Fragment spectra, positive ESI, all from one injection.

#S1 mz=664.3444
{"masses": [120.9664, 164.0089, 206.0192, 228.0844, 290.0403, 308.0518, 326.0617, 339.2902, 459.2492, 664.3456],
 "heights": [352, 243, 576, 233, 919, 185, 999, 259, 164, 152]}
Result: Unknown. tR 334 s.

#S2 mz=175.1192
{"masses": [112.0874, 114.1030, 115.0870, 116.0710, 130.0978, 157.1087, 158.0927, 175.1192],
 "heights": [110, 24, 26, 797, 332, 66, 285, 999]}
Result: Composition C6H15N4O2+; not identified further. Class: Carboxylic acids and derivatives. tR 33 s.
Fragment ions: 175.1192 precursor; 158.0927 C6H12N3O2+ (NH3 lost); 157.1087 C6H13N4O+ (H2O lost); 130.0978 C5H12N3O+ (CH3NO lost); 116.0710 C5H10NO2+ (CH5N3 lost); 112.0874 C5H10N3+ (CH5NO2 lost)

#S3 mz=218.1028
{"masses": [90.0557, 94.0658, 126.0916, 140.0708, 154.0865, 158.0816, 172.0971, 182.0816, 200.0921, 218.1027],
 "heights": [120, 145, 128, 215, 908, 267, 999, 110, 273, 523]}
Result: Composition C9H16NO5+; not identified further. Class: Carboxylic acids and derivatives. tR 45 s.
Fragment ions: 218.1027 precursor; 200.0921 C9H14NO4+ (H2O lost); 182.0816 C9H12NO3+ (2 H2O lost); 172.0971 C8H14NO3+ (CH2O2 lost); 158.0816 C7H12NO3+ (C2H4O2 lost); 154.0865 C8H12NO2+ (CH2O2 + H2O lost); 140.0708 C7H10NO2+ (C2H6O3 lost); 126.0916 C7H12NO+ (C2H4O4 lost); 94.0658 C6H8N+ (C3H8O5 lost); 90.0557 C3H8NO2+ (C6H8O3 lost)

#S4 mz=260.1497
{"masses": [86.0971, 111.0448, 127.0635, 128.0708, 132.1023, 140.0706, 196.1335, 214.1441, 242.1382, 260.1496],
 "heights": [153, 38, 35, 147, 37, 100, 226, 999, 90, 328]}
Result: Ion C12H22NO5+, likely [M+H]+ of C12H21NO5; structure open. Class: Carboxylic acids and derivatives. tR 80 s.
Fragment ions: 260.1496 precursor; 214.1441 C11H20NO3+ (CH2O2 lost); 196.1335 C11H18NO2+ (CH2O2 + H2O lost); 140.0706 C7H10NO2+ (C5H12O3 lost); 128.0708 C6H10NO2+ (C6H12O3 lost); 86.0971 C5H12N+ (C7H10O5 lost)

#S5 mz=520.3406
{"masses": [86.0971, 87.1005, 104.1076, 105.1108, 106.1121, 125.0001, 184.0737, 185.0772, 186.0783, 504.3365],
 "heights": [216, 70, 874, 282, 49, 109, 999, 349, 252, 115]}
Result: lysophosphatidylcholine; LPC 18:2; C26H50NO7P; [M+H]+. tR 331 s.
Fragment ions: 184.0737 C5H15NO4P+; 125.0001 C2H6O4P+; 104.1076 C5H14NO+; 86.0971 C5H12N+

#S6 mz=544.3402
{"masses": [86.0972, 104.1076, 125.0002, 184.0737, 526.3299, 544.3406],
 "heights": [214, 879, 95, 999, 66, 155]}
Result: LPC 20:4, C28H50NO7P, [M+H]+; lysophosphatidylcholine by its class-specific fragments. tR 332 s.
Fragment ions: 544.3406 precursor; 526.3299 C28H49NO6P+ (H2O lost); 184.0737 C5H15NO4P+; 125.0002 C2H6O4P+; 104.1076 C5H14NO+; 86.0972 C5H12N+

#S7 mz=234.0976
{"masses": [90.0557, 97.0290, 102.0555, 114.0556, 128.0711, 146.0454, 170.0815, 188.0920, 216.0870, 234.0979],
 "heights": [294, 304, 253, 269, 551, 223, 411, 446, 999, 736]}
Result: Composition C9H16NO6+; not identified further. Class: Carboxylic acids and derivatives. tR 44 s.
Fragment ions: 234.0979 precursor; 216.0870 C9H14NO5+ (H2O lost); 188.0920 C8H14NO4+ (CH2O2 lost); 170.0815 C8H12NO3+ (CH2O2 + H2O lost); 146.0454 C5H8NO4+ (C4H8O2 lost); 128.0711 C6H10NO2+ (C3H6O4 lost); 114.0556 C5H8NO2+ (C4H8O4 lost); 102.0555 C4H8NO2+ (C5H8O4 lost); 97.0290 C5H5O2+ (C4H11NO4 lost); 90.0557 C3H8NO2+ (C6H8O4 lost)

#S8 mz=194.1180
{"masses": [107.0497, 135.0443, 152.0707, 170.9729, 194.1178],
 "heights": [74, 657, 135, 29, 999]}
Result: Composition C11H16NO2+; not identified further. tR 62 s.
Candidates for C11H16NO2 [M]+, with the chance of each: (4-carboxyphenyl)methyl-trimethylazanium, C[N+](C)(C)Cc1ccc(C(=O)O)cc1: 0.15; C[N+](C)(C)CC(=O)c1ccc(O)cc1 (in silico): 0.07; none of these: 0.78
Fragment ions: 194.1178 precursor; 152.0707 C8H10NO2+ (C3H6 lost); 135.0443 C8H7O2+ (C3H9N lost); 107.0497 C7H7O+ (C4H9NO lost)

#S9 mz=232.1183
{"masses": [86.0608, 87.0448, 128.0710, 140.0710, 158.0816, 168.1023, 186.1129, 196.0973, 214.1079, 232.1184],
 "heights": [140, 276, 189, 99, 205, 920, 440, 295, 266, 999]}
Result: Tentative composition C10H18NO5+. tR 39 s.
Fragment ions: 232.1184 precursor; 214.1079 C10H16NO4+ (H2O lost); 196.0973 C10H14NO3+ (2 H2O lost); 186.1129 C9H16NO3+ (CH2O2 lost); 168.1023 C9H14NO2+ (CH2O2 + H2O lost); 158.0816 C7H12NO3+ (C3H6O2 lost); 140.0710 C7H10NO2+ (C3H8O3 lost); 128.0710 C6H10NO2+ (C4H8O3 lost); 87.0448 C4H7O2+ (C6H11NO3 lost); 86.0608 C4H8NO+ (C6H10O4 lost)

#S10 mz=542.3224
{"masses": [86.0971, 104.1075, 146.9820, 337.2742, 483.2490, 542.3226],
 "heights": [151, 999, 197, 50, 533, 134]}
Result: Ion C26H50NNaO7P+, likely [M+Na]+ of C26H50NO7P; structure open. Class: Glycerophospholipids. tR 330 s.
Fragment ions: 542.3226 precursor; 483.2490 C23H41NaO7P+ (C3H9N lost); 337.2742 C21H37O3+; 146.9820 C2H5NaO4P+; 104.1075 C5H14NO+; 86.0971 C5H12N+

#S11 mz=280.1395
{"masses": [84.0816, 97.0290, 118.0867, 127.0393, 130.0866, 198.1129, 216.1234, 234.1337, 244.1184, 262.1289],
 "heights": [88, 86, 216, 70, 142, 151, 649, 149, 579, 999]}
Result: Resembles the [M+H]+ spectrum of a known compound (CC(C)CC(NC(C=O)C(O)C(O)C(O)CO)C(=O)O, m/z 294.1547); the precursor differs by -CH2. That gives C11H21NO7 ([M+H]+). The formula is firmer than the structure. tR 45 s.
Fragment ions: 262.1289 C11H20NO6+ (H2O lost); 244.1184 C11H18NO5+ (2 H2O lost); 234.1337 C10H20NO5+ (CH2O2 lost); 216.1234 C10H18NO4+ (CH2O2 + H2O lost); 198.1129 C10H16NO3+ (CH6O4 lost); 127.0393 C6H7O3+ (C5H15NO4 lost); 118.0867 C5H12NO2+ (C6H10O5 lost); 97.0290 C5H5O2+ (C6H17NO5 lost)

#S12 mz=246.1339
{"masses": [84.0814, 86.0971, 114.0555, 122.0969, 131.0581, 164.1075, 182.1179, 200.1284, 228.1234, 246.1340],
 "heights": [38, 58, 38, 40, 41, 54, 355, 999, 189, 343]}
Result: Ion C11H20NO5+, likely [M+H]+ of C11H19NO5; structure open. Class: Carboxylic acids and derivatives. tR 41 s.
Fragment ions: 246.1340 precursor; 228.1234 C11H18NO4+ (H2O lost); 200.1284 C10H18NO3+ (CH2O2 lost); 182.1179 C10H16NO2+ (CH2O2 + H2O lost); 164.1075 C10H14NO+ (CH6O4 lost); 122.0969 C8H12N+ (C3H8O5 lost); 86.0971 C5H12N+ (C6H8O5 lost)

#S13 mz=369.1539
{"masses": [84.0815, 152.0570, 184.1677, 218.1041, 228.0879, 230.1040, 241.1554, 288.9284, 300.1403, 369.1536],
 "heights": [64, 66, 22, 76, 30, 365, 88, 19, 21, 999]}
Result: No annotation. tR 41 s.

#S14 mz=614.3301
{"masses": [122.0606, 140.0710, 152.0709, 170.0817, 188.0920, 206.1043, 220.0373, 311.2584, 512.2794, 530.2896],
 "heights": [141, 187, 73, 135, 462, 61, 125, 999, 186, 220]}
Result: Ion C27H53NO12P+, likely [M+H]+ of C27H52NO12P; structure open. Class: Glycerophospholipids. tR 312 s.
Candidates for C27H52NO12P [M+H]+, with the chance of each: CCCCCCC=CCCCCCCCC(=O)OCC(O)COP(=O)(O)OCCNCC1(O)OCC(O)C(O)C1O (in silico): 0.13; CCCCCCC=CCCCCCCCC(=O)OC(CO)COP(=O)(O)OCCNCC1(O)OCC(O)C(O)C1O (in silico): 0.06; none of these: 0.81
Fragment ions: 530.2896 C26H45NO8P+ (CH8O4 lost); 512.2794 C26H43NO7P+ (CH10O5 lost); 311.2584 C19H35O3+; 220.0373 C7H11NO5P+; 188.0920 C8H14NO4+; 170.0817 C8H12NO3+; 152.0709 C8H10NO2+; 140.0710 C7H10NO2+; 122.0606 C7H8NO+

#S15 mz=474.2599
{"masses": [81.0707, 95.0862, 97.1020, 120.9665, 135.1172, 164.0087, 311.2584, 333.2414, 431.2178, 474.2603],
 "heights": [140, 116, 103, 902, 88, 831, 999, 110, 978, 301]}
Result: Ion C21H42NNaO7P+, likely [M+Na]+ of C21H42NO7P; structure open. Class: Glycerophospholipids. tR 312 s.
Fragment ions: 474.2603 precursor; 431.2178 C19H37NaO7P+ (C2H5N lost); 333.2414 C19H34NaO3+ (C2H8NO4P lost); 311.2584 C19H35O3+ (C2H7NNaO4P lost); 164.0087 C2H8NNaO4P+; 135.1172 C10H15+; 97.1020 C7H13+; 95.0862 C7H11+; 81.0707 C6H9+

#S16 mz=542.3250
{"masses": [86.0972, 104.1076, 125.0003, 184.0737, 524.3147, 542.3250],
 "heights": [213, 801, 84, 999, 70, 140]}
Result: Lipid: LPC 20:5 (C28H48NO7P, [M+H]+). Double-bond position and branching are not determined. tR 314 s.
Fragment ions: 542.3250 precursor; 524.3147 C28H47NO6P+ (H2O lost); 184.0737 C5H15NO4P+; 125.0003 C2H6O4P+; 104.1076 C5H14NO+; 86.0972 C5H12N+

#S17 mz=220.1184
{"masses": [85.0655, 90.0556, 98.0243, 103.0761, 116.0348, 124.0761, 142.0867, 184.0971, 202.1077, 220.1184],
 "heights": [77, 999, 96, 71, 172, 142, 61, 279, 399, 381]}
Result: [M+H]+, C9H17NO5, CC(C)(CO)C(O)C(=O)NCCC(=O)O, pantothenic acid [level 2]. Compound class: Organic oxygen compounds / Organooxygen compounds. tR 90 s.
Fragment ions: 220.1184 precursor; 202.1077 C9H16NO4+ (H2O lost); 184.0971 C9H14NO3+ (2 H2O lost); 142.0867 C7H12NO2+ (C2H6O3 lost); 124.0761 C7H10NO+ (C2H8O4 lost); 116.0348 C4H6NO3+ (piece *C(=O)NCCC(=O)O); 103.0761 C5H11O2+ (piece *C(O)C(C)(C)CO); 98.0243 C4H4NO2+ (C5H14O3 lost); 90.0556 C3H8NO2+ (C6H10O3 lost); 85.0655 C5H9O+ (C4H9NO4 lost)

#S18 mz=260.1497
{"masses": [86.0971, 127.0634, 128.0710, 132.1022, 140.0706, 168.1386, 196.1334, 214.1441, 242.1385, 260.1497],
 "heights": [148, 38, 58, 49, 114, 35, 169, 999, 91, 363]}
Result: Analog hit: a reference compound | CC(C)CC(NCCCCCC(=O)O)C(=O)O | [M+H]+ | delta +13.9793 | +O -H2. Likely C12H21NO5, observed as [M+H]+. Reads as CH2 oxidized to a carbonyl. Treat the relationship as a lead only. tR 89 s.
Fragment ions: 260.1497 precursor; 214.1441 C11H20NO3+ (CH2O2 lost); 196.1334 C11H18NO2+ (CH2O2 + H2O lost); 168.1386 C10H18NO+ (C2H4O4 lost); 140.0706 C7H10NO2+ (C5H12O3 lost); 132.1022 C6H14NO2+ (C6H8O3 lost); 128.0710 C6H10NO2+ (C6H12O3 lost); 86.0971 C5H12N+ (C7H10O5 lost)

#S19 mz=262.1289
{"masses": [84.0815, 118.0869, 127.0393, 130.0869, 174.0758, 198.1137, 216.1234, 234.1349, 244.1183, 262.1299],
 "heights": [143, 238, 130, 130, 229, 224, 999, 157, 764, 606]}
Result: Composition C11H20NO6+; not identified further. Class: Carboxylic acids and derivatives. tR 45 s.
Fragment ions: 262.1299 precursor; 244.1183 C11H18NO5+ (H2O lost); 234.1349 C10H20NO5+ (CO lost); 216.1234 C10H18NO4+ (CH2O2 lost); 198.1137 C10H16NO3+ (CH2O2 + H2O lost); 130.0869 C6H12NO2+ (C5H8O4 lost); 127.0393 C6H7O3+ (C5H13NO3 lost); 118.0869 C5H12NO2+ (C6H8O4 lost); 84.0815 C5H10N+ (C6H10O6 lost)

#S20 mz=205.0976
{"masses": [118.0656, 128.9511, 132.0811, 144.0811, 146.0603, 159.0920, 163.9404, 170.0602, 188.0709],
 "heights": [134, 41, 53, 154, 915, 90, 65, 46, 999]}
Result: Level 2: Tryptophan | C11H12N2O2 | [M+H]+ | NC(Cc1c[nH]c2ccccc12)C(=O)O The isomer O=C(O)CNCc1c[nH]c2ccccc12 fits about as well. Class: Organoheterocyclic compounds / Indoles and derivatives. tR 118 s.
Fragment ions: 188.0709 C11H10NO2+ (NH3 lost); 170.0602 C11H8NO+ (H2O + NH3 lost); 159.0920 C10H11N2+ (CH2O2 lost); 146.0603 C9H8NO+ (C2H5NO lost); 144.0811 C10H10N+ (CH3NO2 lost); 132.0811 C9H10N+ (C2H3NO2 lost); 118.0656 C8H8N+ (C3H5NO2 lost)

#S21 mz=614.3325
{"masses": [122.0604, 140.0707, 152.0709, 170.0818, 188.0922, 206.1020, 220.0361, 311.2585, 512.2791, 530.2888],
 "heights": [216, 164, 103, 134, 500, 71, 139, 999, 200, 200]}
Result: Ion C27H53NO12P+, likely [M+H]+ of C27H52NO12P; structure open. Class: Glycerophospholipids. tR 313 s.
Candidates for C27H52NO12P [M+H]+, with the chance of each: CCCCCCC=CCCCCCCCC(=O)OCC(O)COP(=O)(O)OCCNCC1(O)OCC(O)C(O)C1O (in silico): 0.13; CCCCCCC=CCCCCCCCC(=O)OC(CO)COP(=O)(O)OCCNCC1(O)OCC(O)C(O)C1O (in silico): 0.06; none of these: 0.81
Fragment ions: 530.2888 C26H45NO8P+ (CH8O4 lost); 512.2791 C26H43NO7P+ (CH10O5 lost); 311.2585 C19H35O3+; 188.0922 C8H14NO4+; 170.0818 C8H12NO3+; 152.0709 C8H10NO2+; 140.0707 C7H10NO2+; 122.0604 C7H8NO+

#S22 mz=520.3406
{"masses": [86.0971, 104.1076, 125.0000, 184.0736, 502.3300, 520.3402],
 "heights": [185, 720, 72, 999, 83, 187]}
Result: Fragments are those of a lysophosphatidylcholine. Mass fits LPC 18:2, C26H50NO7P, as [M+H]+. The chain is known only by its carbons and double bonds. tR 337 s.
Fragment ions: 520.3402 precursor; 502.3300 C26H49NO6P+ (H2O lost); 184.0736 C5H15NO4P+; 125.0000 C2H6O4P+; 104.1076 C5H14NO+; 86.0971 C5H12N+

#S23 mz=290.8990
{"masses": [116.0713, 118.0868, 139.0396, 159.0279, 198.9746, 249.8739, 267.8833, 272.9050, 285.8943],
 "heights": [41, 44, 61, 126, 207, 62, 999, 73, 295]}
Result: No annotation. tR 43 s.

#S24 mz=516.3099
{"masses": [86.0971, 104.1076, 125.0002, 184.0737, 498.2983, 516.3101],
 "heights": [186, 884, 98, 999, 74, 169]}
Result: Lipid: LPC 18:4 (C26H46NO7P, [M+H]+). tR 301 s.
Fragment ions: 516.3101 precursor; 184.0737 C5H15NO4P+; 125.0002 C2H6O4P+; 104.1076 C5H14NO+; 86.0971 C5H12N+

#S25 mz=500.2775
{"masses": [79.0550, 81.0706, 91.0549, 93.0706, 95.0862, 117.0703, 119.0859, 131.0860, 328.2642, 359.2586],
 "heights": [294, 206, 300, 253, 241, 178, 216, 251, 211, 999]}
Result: lysophosphatidylethanolamine; LPE 20:5; C25H42NO7P; [M+H]+. tR 313 s.
Fragment ions: 359.2586 C23H35O3+ (C2H8NO4P lost); 328.2642 C22H34NO+ (C3H9O6P lost); 131.0860 C10H11+; 119.0859 C9H11+; 117.0703 C9H9+; 95.0862 C7H11+; 93.0706 C7H9+; 91.0549 C7H7+; 81.0706 C6H9+; 79.0550 C6H7+

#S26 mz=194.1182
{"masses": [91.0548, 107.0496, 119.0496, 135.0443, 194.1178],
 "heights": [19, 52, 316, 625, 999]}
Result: Composition C11H16NO2+; not identified further. tR 206 s.
Fragment ions: 194.1178 precursor; 135.0443 C8H7O2+ (C3H9N lost); 119.0496 C8H7O+ (C3H9NO lost); 107.0496 C7H7O+ (C4H9NO lost)

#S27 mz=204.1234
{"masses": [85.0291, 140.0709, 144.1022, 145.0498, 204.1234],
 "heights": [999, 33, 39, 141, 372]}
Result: Composition C9H18NO4+; not identified further. Class: Carboxylic acids and derivatives. tR 39 s.
Fragment ions: 204.1234 precursor; 145.0498 C6H9O4+ (C3H9N lost); 85.0291 C4H5O2+ (C5H13NO2 lost)

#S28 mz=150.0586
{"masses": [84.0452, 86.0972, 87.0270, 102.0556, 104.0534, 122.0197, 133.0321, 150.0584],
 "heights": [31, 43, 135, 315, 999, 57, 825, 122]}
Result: Composition C5H12NO2S+; not identified further. Class: Carboxylic acids and derivatives. tR 49 s.
Fragment ions: 150.0584 precursor; 133.0321 C5H9O2S+ (NH3 lost); 104.0534 C4H10NS+ (CH2O2 lost); 102.0556 C4H8NO2+ (CH4S lost); 87.0270 C4H7S+ (CH5NO2 lost); 86.0972 C5H12N+ (O2S lost)

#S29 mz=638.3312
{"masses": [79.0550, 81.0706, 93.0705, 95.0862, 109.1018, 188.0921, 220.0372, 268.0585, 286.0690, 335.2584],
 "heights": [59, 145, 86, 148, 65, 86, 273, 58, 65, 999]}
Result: Composition C29H53NO12P+; not identified further. Class: Glycerophospholipids. tR 298 s.
Fragment ions: 335.2584 C21H35O3+; 286.0690 C8H17NO8P+; 268.0585 C8H15NO7P+; 220.0372 C7H11NO5P+; 188.0921 C8H14NO4+; 109.1018 C8H13+; 95.0862 C7H11+; 93.0705 C7H9+; 81.0706 C6H9+; 79.0550 C6H7+

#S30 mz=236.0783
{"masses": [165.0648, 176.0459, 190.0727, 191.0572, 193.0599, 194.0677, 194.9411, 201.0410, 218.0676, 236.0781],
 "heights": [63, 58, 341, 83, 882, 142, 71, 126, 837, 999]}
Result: Ion C9H10N5O3+, likely [M+H]+ of C9H9N5O3; structure open. Class: Pteridines and derivatives. tR 96 s.
Candidates for C9H9N5O3 [M+H]+, with the chance of each: 2-amino-6-(1-hydroxy-2-oxopropyl)-3H-pteridin-4-one, CC(=O)C(O)c1cnc2nc(N)[nH]c(=O)c2n1: 0.25; CC(O)=Cc1nc2c(=O)[nH]c(N)nc2[nH]c1=O: 0.07; none of these: 0.68
Fragment ions: 236.0781 precursor; 218.0676 C9H8N5O2+ (H2O lost); 201.0410 C9H5N4O2+ (H2O + NH3 lost); 194.0677 C7H8N5O2+ (C2H2O lost); 193.0599 C7H7N5O2+•; 191.0572 C8H7N4O2+ (CH3NO lost); 190.0727 C8H8N5O+ (CH2O2 lost); 176.0459 C8H6N3O2+ (CH4N2O lost)

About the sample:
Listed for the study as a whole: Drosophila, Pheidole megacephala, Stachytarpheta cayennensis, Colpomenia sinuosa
Mass spectrometer: Q Exactive
Latitude and longitude as deposited: 21.62 N, 158.02 W
Extract: methanol-water (4:1)
Method: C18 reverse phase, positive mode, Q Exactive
Material: insect
Dataset: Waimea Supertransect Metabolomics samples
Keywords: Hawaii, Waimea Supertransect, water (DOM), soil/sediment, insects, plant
